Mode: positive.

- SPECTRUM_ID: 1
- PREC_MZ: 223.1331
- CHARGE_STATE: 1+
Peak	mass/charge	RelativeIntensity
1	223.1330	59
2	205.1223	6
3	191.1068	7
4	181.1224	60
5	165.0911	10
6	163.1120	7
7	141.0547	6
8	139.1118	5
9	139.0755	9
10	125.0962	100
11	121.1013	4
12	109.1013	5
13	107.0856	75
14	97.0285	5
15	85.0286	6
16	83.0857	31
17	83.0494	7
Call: The ion is C13H19O3+. Confidence 1.00. Elutes at 7.9 min.
Annotated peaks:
- 83.0494: C5H7O+
- 83.0857: C6H11+
- 85.0286: C4H5O2+
- 97.0285: C5H5O2+
- 107.0856: C8H11+
- 109.1013: C8H13+
- 121.1013: C9H13+
- 125.0962: C8H13O+
- 139.0755: C8H11O2+
- 139.1118: C9H15O+
- 141.0547: C7H9O3+
- 163.1120: C11H15O+
- 165.0911: C10H13O2+
- 181.1224: C11H17O2+
- 191.1068: C12H15O2+
- 205.1223: C13H17O2+
- 223.1330: C13H19O3+ (precursor)

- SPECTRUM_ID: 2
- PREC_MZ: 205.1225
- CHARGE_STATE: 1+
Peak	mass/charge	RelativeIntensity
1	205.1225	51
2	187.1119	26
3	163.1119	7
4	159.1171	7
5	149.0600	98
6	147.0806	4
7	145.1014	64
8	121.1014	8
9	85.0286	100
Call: The ion is C13H17O2+. Confidence 1.00. Elutes at 7.9 min.
Annotated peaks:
- 85.0286: C4H5O2+
- 121.1014: C9H13+
- 145.1014: C11H13+
- 147.0806: C10H11O+
- 149.0600: C9H9O2+
- 159.1171: C12H15+
- 163.1119: C11H15O+
- 187.1119: C13H15O+
- 205.1225: C13H17O2+ (precursor)

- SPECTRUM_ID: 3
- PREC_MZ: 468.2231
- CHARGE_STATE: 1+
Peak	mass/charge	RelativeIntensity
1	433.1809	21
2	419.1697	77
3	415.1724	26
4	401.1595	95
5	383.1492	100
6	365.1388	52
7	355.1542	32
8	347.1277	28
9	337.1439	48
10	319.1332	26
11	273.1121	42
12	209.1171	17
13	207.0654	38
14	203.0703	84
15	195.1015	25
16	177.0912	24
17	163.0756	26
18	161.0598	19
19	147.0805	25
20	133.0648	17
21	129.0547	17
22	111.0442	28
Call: C23H34NO9+; most likely C23H30O9 as [M+NH4]+. No structure assigned. Confidence 0.99. Elutes at 7.9 min.
Annotated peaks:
- 111.0442: C6H7O2+
- 129.0547: C6H9O3+
- 133.0648: C9H9O+
- 147.0805: C10H11O+
- 161.0598: C10H9O2+
- 163.0756: C10H11O2+
- 177.0912: C11H13O2+
- 195.1015: C11H15O3+
- 203.0703: C12H11O3+
- 207.0654: C11H11O4+
- 209.1171: C12H17O3+
- 273.1121: C16H17O4+
- 319.1332: C21H19O3+
- 337.1439: C21H21O4+
- 355.1542: C21H23O5+
- 365.1388: C22H21O5+
- 383.1492: C22H23O6+
- 401.1595: C22H25O7+
- 419.1697: C22H27O8+

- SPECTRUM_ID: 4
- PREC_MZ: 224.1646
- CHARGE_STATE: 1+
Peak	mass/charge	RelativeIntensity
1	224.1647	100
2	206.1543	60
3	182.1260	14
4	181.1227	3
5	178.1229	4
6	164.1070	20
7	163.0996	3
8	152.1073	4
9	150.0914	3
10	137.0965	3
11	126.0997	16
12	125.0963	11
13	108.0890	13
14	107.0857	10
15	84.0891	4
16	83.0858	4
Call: C13H22NO2+; most likely C13H21NO2 as [M+H]+. No structure assigned. Confidence 0.89. Elutes at 7.9 min.
Annotated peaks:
- 83.0858: C6H11+
- 107.0857: C8H11+
- 125.0963: C8H13O+
- 137.0965: C9H13O+
- 150.0914: C9H12NO+
- 152.1073: C9H14NO+
- 164.1070: C10H14NO+
- 178.1229: C11H16NO+
- 181.1227: C11H17O2+
- 206.1543: C13H20NO+
- 224.1647: C13H22NO2+ (precursor)
Ranked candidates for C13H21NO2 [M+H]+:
- CC(C)C=C1CC(C)(O)C2CCCN2C1=O, p=0.05
- CC12CCC(C(=CNCCO)C1=O)C2(C)C (in silico), p=0.05
- none of these, p=0.90

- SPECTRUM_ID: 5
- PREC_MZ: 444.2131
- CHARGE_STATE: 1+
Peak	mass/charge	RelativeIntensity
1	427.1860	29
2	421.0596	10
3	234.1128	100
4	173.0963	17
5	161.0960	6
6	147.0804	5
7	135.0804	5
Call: The ion is C23H30N3O6+. Confidence 0.99. Elutes at 7.9 min.
Annotated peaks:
- 135.0804: C9H11O+
- 147.0804: C10H11O+
- 161.0960: C11H13O+
- 173.0963: C12H13O+
- 234.1128: C13H16NO3+
- 427.1860: C23H27N2O6+

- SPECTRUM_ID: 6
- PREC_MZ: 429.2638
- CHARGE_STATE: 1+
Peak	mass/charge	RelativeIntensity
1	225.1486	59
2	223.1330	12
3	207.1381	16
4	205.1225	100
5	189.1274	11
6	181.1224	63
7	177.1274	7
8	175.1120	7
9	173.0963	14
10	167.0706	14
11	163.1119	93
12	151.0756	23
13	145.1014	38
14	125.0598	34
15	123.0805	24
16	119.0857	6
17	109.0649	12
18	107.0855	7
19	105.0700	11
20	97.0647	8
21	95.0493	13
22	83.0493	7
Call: Best ion formula, uncertain: C26H37O5+. Confidence 0.65. Elutes at 7.9 min.
Annotated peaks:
- 83.0493: C5H7O+
- 95.0493: C6H7O+
- 97.0647: C6H9O+
- 105.0700: C8H9+
- 107.0855: C8H11+
- 109.0649: C7H9O+
- 119.0857: C9H11+
- 123.0805: C8H11O+
- 125.0598: C7H9O2+
- 145.1014: C11H13+
- 151.0756: C9H11O2+
- 163.1119: C11H15O+
- 167.0706: C9H11O3+
- 173.0963: C12H13O+
- 175.1120: C12H15O+
- 177.1274: C12H17O+
- 181.1224: C11H17O2+
- 189.1274: C13H17O+
- 205.1225: C13H17O2+
- 207.1381: C13H19O2+
- 223.1330: C13H19O3+
- 225.1486: C13H21O3+

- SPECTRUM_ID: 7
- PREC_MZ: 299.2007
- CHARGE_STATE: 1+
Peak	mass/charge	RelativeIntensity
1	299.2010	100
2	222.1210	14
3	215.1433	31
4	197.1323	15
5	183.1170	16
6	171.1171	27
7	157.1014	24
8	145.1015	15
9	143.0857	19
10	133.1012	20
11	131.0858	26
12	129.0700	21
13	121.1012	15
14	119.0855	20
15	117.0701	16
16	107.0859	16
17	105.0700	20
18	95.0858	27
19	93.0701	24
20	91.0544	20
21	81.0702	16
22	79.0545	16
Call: The ion is C20H27O2+. Confidence 1.00. Elutes at 8.0 min.
Annotated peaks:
- 79.0545: C6H7+
- 81.0702: C6H9+
- 91.0544: C7H7+
- 93.0701: C7H9+
- 95.0858: C7H11+
- 105.0700: C8H9+
- 107.0859: C8H11+
- 117.0701: C9H9+
- 119.0855: C9H11+
- 121.1012: C9H13+
- 129.0700: C10H9+
- 131.0858: C10H11+
- 133.1012: C10H13+
- 143.0857: C11H11+
- 145.1015: C11H13+
- 157.1014: C12H13+
- 171.1171: C13H15+
- 183.1170: C14H15+
- 197.1323: C15H17+
- 215.1433: C15H19O+
- 299.2010: C20H27O2+ (precursor)

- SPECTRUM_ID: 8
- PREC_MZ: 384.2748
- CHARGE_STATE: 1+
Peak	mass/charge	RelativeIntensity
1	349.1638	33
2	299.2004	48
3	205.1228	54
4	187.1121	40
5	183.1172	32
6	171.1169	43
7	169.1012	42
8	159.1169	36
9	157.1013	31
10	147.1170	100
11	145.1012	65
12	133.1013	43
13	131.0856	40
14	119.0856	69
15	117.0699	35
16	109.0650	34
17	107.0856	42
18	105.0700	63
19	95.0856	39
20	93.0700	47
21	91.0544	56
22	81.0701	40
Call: C21H38NO5+; most likely C21H34O5 as [M+NH4]+. No structure assigned. Confidence 0.99. Elutes at 8.0 min.
Annotated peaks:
- 81.0701: C6H9+
- 91.0544: C7H7+
- 93.0700: C7H9+
- 95.0856: C7H11+
- 105.0700: C8H9+
- 107.0856: C8H11+
- 109.0650: C7H9O+
- 117.0699: C9H9+
- 119.0856: C9H11+
- 131.0856: C10H11+
- 133.1013: C10H13+
- 145.1012: C11H13+
- 147.1170: C11H15+
- 157.1013: C12H13+
- 159.1169: C12H15+
- 169.1012: C13H13+
- 171.1169: C13H15+
- 183.1172: C14H15+
- 187.1121: C13H15O+
- 205.1228: C13H17O2+
- 299.2004: C20H27O2+

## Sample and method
Source given for the study: Ocean Environmental Samples
MS platform: Q Exactive
Method: Q Exactive
Dataset: 220420 EcoHABMBARI0421 EnvMetabOrbi
